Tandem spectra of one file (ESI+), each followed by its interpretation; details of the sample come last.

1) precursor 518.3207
104.1088:33 105.1129:3 146.9826:21[C2H5NaO4P+] 184.0731:16 313.2728:28[C19H37O3+] 314.2760:6 459.2465:100[C21H41NaO7P+ loss of C3H9N] 460.2487:24 461.2496:4 518.3202:5[precursor]
Call: Lipid LPC 16:0 (C24H50NO7P, [M+Na]+); chains and positions are not fixed. Retention time: 360 s.

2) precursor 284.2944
95.0903:1 98.0998:2 110.1037:1 210.2187:1 224.2361:1 238.2552:1[C16H32N+ loss of C2H6O] 252.2704:1[C17H34N+ loss of CH4O] 266.2842:17[C18H36N+ loss of H2O] 267.2875:4 284.2940:100[precursor]
Call: Ion C18H38NO+, likely [M+H]+ of C18H37NO; structure open. Retention time: 506 s.
Chance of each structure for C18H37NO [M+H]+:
  N-octadecylidenehydroxylamine, CCCCCCCCCCCCCCCCCC=NO: 0.32
  N-octadecan-2-ylidenehydroxylamine, CCCCCCCCCCCCCCCCC(C)=NO: 0.13
  not listed: 0.55

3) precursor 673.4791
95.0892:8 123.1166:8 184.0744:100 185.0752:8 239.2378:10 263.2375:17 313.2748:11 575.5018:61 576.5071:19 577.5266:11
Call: No confident match or formula. Retention time: 570 s.

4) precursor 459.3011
147.1194:4 159.0213:2 235.0524:94[C12H12O3P+] 236.0557:13 291.1148:100[C16H20O3P+] 292.1173:20 293.1254:2 347.1762:74[C20H28O3P+] 348.1794:18 403.2357:6
Call: Ion C28H44O3P+, likely [M+H]+ of C28H43O3P; structure open. Likely class: Benzene and substituted derivatives. Retention time: 512 s.
Chance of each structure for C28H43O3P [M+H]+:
  bis(2,4-ditert-butylphenyl) hydrogen phosphite, CC(C)(C)c1ccc(OP(O)Oc2ccc(C(C)(C)C)cc2C(C)(C)C)c(C(C)(C)C)c1: 0.49
  bis(3,5-ditert-butylphenyl) hydrogen phosphite, CC(C)(C)c1cc(OP(O)Oc2cc(C(C)(C)C)cc(C(C)(C)C)c2)cc(C(C)(C)C)c1: 0.03
  bis(3,4-ditert-butylphenyl) hydrogen phosphite, CC(C)(C)c1ccc(OP(O)Oc2ccc(C(C)(C)C)c(C(C)(C)C)c2)cc1C(C)(C)C: 0.03
  not listed: 0.45

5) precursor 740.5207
236.1481:12 263.2362:11[C18H31O+] 306.2758:11 474.3790:13 599.5054:100[C39H67O4+] 600.5092:42 601.4986:10[C35H70O5P+] 736.6134:9 737.6089:10 738.6187:28
Call: Fragments are those of a phosphatidylethanolamine. Mass fits PE 36:4, C41H74NO8P, as [M+H]+. Only the total of carbons and double bonds is known. Retention time: 606 s.

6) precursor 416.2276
99.0458:6 102.0921:5[C5H12NO+] 115.0408:7 123.1175:12[C9H15+] 159.0664:32[C7H11O4+] 202.1086:22[C9H16NO4+] 216.1242:100[C10H18NO4+] 217.1290:13 242.1393:4[C12H20NO4+] 416.2281:7[precursor]
Call: Ion C20H34NO8+, likely [M+H]+ of C20H33NO8; structure open. Retention time: 170 s.
Chance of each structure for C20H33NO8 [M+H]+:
  COC(=O)CCC(=O)OCCN1C(C)(C)CC(OC(=O)CCC(=O)O)CC1(C)C (in silico): 0.17
  not listed: 0.83

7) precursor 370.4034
240.2697:4 254.2818:3 268.2993:6[C18H38N+] 282.3152:100[C19H40N+ loss of C5H12O] 283.3195:22 284.3324:9[C19H42N+ loss of C5H10O] 300.3268:54[C19H42NO+ loss of C5H10] 301.3302:8 338.3763:7 370.4066:10[precursor]
Call: Ion formula C24H52NO+; adduct and structure open. Likely class: Organonitrogen compounds. Retention time: 686 s.

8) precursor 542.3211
104.1090:37 146.9830:34[C2H5NaO4P+] 164.9956:3 337.2039:3 337.2742:19 439.2216:4 483.2475:100[C23H41NaO7P+ loss of C3H9N] 484.2534:28 485.2547:5 542.3209:8[precursor]
Call: Ion C26H50NNaO7P+, likely [M+Na]+ of C26H50NO7P; structure open. Likely class: Glycerophospholipids. Retention time: 350 s.

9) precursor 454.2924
98.9853:3 109.1015:3 155.0120:7[C3H8O5P+] 239.2354:4 282.2776:19 283.2825:7 313.2728:100[C19H37O3+] 314.2766:17 452.2298:2
Call: Level 3: LPE 16:0 | C21H44NO7P | [M+H]+. Retention time: 358 s.

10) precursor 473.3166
249.0669:31[C13H14O3P+] 250.0719:3 305.1298:64[C17H22O3P+] 306.1313:12 361.1920:100[C21H30O3P+] 362.1960:22 363.1972:3 417.2528:13 418.2538:3 473.3215:2[precursor]
Call: Ion C29H46O3P+, likely [M+H]+ of C29H45O3P; structure open. Retention time: 507 s.
Chance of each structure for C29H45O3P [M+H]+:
  CC(C)(C)c1ccc(OP(C)(=O)Oc2ccc(C(C)(C)C)cc2C(C)(C)C)c(C(C)(C)C)c1: 0.25
  bis(2,4-ditert-butylphenyl) methyl phosphite, COP(Oc1ccc(C(C)(C)C)cc1C(C)(C)C)Oc1ccc(C(C)(C)C)cc1C(C)(C)C: 0.14
  Cc1cc(C(C)(C)C)c(OP(O)Oc2ccc(C(C)(C)C)cc2C(C)(C)C)c(C(C)(C)C)c1: 0.11
  not listed: 0.50

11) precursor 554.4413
102.0922:14[C5H12NO+] 123.1175:13[C9H15+] 283.2636:45[C18H35O2+] 284.2637:7 300.2880:5 340.3201:100[C21H42NO2+] 341.3259:26 342.3307:5 366.3379:6[C23H44NO2+] 554.4456:8[precursor]
Call: Ion formula C32H60NO6+; adduct and structure open. Likely class: Fatty Acyls. Retention time: 434 s.

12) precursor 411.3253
147.0780:9 173.0973:97[C12H13O+] 175.1093:30 187.1089:19 191.1060:100[C12H15O2+] 192.1057:19 199.1154:11 213.1240:25 337.2052:8 393.3044:20
Call: Ion formula C28H43O2+; adduct and structure open. Likely class: Steroids and steroid derivatives. Retention time: 452 s.
Chance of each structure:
  Ergosterol peroxide, CC(C)C(C)C=CC(C)C1CCC2C1(C)CCC1C23C=CC2(CC(O)CCC12C)OO3 as [M+H-H2O]+: 0.30
  cyathisterone, CC(C)C(C)C=CC(C)C1CCC2C3=CC(=O)C4CC(=O)CCC4(C)C3CCC21C as [M+H]+: 0.08
  (6alpha,22E)-6-Hydroxy-4,7,22-ergostatrien-3-one, CC(C)C(C)C=CC(C)C1CCC2C3=CC(O)C4=CC(=O)CCC4(C)C3CCC21C as [M+H]+: 0.07
  not listed: 0.55

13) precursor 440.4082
102.0936:11 123.1177:3 283.2631:70[C18H35O2+] 284.2656:13 300.2893:17[C18H38NO2+] 301.2935:4 340.3206:100[C21H42NO2+] 341.3231:21 342.3287:3 440.4099:36[precursor]
Call: Ion C27H54NO3+, likely [M+H]+ of C27H53NO3; structure open. Retention time: 400 s.
Chance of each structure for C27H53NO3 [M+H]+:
  CCCCCCCCCCCCCCCC(=O)OCCN1C(C)(C)CC(O)CC1(C)C (in silico): 0.20
  not listed: 0.80

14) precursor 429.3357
107.0883:44 121.1022:59[C9H13+] 131.0866:57[C10H11+] 145.1015:54[C11H13+] 149.1331:85[C11H17+] 173.0963:100[C12H13O+] 175.1138:55 191.1086:71[C12H15O2+] 393.3150:54[C28H41O+ loss of 2 H2O] 411.3311:54
Call: Ion C28H45O3+, likely [M+H]+ of C28H44O3; structure open. Retention time: 472 s.

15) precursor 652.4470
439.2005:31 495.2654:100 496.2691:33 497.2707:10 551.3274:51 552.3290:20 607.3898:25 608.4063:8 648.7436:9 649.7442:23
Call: Not annotated. Retention time: 574 s.

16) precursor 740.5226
236.1497:11[C10H22NO5+] 263.2362:15[C18H31O+] 337.2752:9[C21H37O3+] 474.3795:19 475.3778:9[C30H51O4+] 599.5023:100[C39H67O4+] 600.5048:47 601.5103:13 737.6097:13 738.6221:31
Call: phosphatidylethanolamine; PE 36:4; C41H74NO8P; [M+H]+. Retention time: 729 s.

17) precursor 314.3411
170.1924:6 184.2052:7[C12H26N+] 198.2221:4[C13H28N+] 212.2384:5[C14H30N+] 226.2538:13[C15H32N+ loss of C5H12O] 254.2878:6 268.3024:6[C18H38N+ loss of C2H6O] 282.3152:100[C19H40N+ loss of CH4O] 283.3195:21 314.3395:11
Call: Ion C20H44NO+, likely [M+H]+ of C20H43NO; structure open. Retention time: 585 s.

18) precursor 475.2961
251.0468:100[C12H12O4P+] 252.0509:14 307.1093:92[C16H20O4P+] 308.1127:15 363.1716:66[C20H28O4P+] 364.1742:14 419.2357:3
Call: Ion C28H44O4P+, likely [M+H]+ of C28H43O4P; structure open. Retention time: 421 s.
Chance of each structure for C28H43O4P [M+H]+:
  bis(2,4-ditert-butylphenyl) hydrogen phosphate, CC(C)(C)c1ccc(OP(=O)(O)Oc2ccc(C(C)(C)C)cc2C(C)(C)C)c(C(C)(C)C)c1: 0.30
  bis(2,6-ditert-butylphenyl) hydrogen phosphate, CC(C)(C)c1cccc(C(C)(C)C)c1OP(=O)(O)Oc1c(C(C)(C)C)cccc1C(C)(C)C: 0.07
  CC(C)(C)CC(C)(C)c1ccc(OP(=O)(O)Oc2ccc(C(C)(C)CC(C)(C)C)cc2)cc1: 0.04
  bis(3,5-ditert-butylphenyl) hydrogen phosphate, CC(C)(C)c1cc(OP(=O)(O)Oc2cc(C(C)(C)C)cc(C(C)(C)C)c2)cc(C(C)(C)C)c1: 0.03
  not listed: 0.56

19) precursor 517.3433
251.0466:78[C12H12O4P+] 252.0509:10 253.0421:5 307.1088:100[C16H20O4P+] 308.1113:17 309.1105:4 363.1707:97[C20H28O4P+] 364.1739:22 365.1747:4 419.2334:11[C24H36O4P+ loss of C7H14]
Call: Ion C31H50O4P+, likely [M+H]+ of C31H49O4P; structure open. Likely class: Organic phosphoric acids and derivatives. Retention time: 531 s.
Chance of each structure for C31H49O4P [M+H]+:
  CC(C)OP(=O)(Oc1ccc(C(C)(C)C)cc1C(C)(C)C)Oc1ccc(C(C)(C)C)cc1C(C)(C)C (in silico): 0.14
  CCCOP(=O)(Oc1ccc(C(C)(C)C)cc1C(C)(C)C)Oc1ccc(C(C)(C)C)cc1C(C)(C)C (in silico): 0.06
  not listed: 0.80

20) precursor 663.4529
383.1398:10[C22H24O4P+] 439.2027:31[C26H32O4P+] 440.2073:9 495.2651:100[C30H40O4P+] 496.2689:27 551.3281:50[C34H48O4P+] 552.3336:20 607.3911:18[C38H56O4P+ loss of C4H8] 608.3919:9 663.4536:5[precursor]
Call: C42H63O4P, seen as [M+H]+. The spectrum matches Tris(2,4-di-tert-butylphenyl)phosphate, CC(C)(C)c1ccc(OP(=O)(Oc2ccc(C(C)(C)C)cc2C(C)(C)C)Oc2ccc(C(C)(C)C)cc2C(C)(C)C)c(C(C)(C)C)c1 (MSI level 2). Compound class: Organic phosphoric acids and derivatives. Retention time: 611 s.

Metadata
Source: Trachymyrmex septentrionalis
Mass spectrometer: maXis
This injection: extract: dichloromethane:methanol 2:1; material: ants; method: C18 reversed phase, ESI positive, maXis Q-TOF
Project: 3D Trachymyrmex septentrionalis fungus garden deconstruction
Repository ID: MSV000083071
